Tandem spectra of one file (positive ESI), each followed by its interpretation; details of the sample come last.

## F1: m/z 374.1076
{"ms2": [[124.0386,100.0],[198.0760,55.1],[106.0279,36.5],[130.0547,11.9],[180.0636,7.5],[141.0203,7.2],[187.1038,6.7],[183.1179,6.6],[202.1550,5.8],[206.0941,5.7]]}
C15H20NO10+; most likely C15H19NO10 as [M+H]+. No structure assigned. (p = 0.91). RT = 1.0 min.
Chance of each structure for C15H19NO10 [M+H]+: 0.15 O=C(OCC(O)COC1OC(C(=O)O)C(O)C(O)C1O)c1cccnc1 (in silico); 0.06 O=C(OCC(CO)OC1OC(C(=O)O)C(O)C(O)C1O)c1cccnc1 (in silico); 0.79 none of these

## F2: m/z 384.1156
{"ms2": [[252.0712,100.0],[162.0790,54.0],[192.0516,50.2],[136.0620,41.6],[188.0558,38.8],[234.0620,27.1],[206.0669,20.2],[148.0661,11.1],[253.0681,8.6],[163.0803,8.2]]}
Diagnostic: 136.0620 protonated adenine. Tentative: S-N6-succinyladenosine (C14H17N5O8, [M+H]+), N(c1ncnc2c1ncn2C1OC(CO)C(O)C1O)C(CC(=O)O)C(=O)O, or a close isomer. RT = 2.3 min

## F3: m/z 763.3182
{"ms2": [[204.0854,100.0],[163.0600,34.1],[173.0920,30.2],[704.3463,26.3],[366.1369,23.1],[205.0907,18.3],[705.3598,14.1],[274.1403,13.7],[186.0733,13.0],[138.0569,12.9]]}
No annotation. RT = 2.5 min

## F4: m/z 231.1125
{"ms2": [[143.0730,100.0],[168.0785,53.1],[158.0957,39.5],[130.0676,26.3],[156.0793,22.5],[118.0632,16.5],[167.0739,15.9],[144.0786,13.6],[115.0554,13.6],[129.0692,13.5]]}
[M+H]+ of Tetrahydroharman-3-carboxylic acid (C13H14N2O2); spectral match. C1(C)NC(C(=O)O)Cc2c1[nH]c1ccccc21. RT = 3.0 min

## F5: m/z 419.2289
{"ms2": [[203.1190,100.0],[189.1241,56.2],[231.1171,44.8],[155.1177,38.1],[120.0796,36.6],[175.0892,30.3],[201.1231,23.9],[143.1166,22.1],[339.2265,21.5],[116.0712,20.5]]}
Unassigned. RT = 3.2 min

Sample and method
Organism: Mus musculus
Acquired on: maXis
Preparation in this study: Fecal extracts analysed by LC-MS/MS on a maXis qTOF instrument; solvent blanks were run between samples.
This injection: material: feces; method: maXis qTOF, LC-MS/MS; treatment: antibiotics (ampicillin, vancomycin, neomycin, metronidazole) and bile acid gavage
Project: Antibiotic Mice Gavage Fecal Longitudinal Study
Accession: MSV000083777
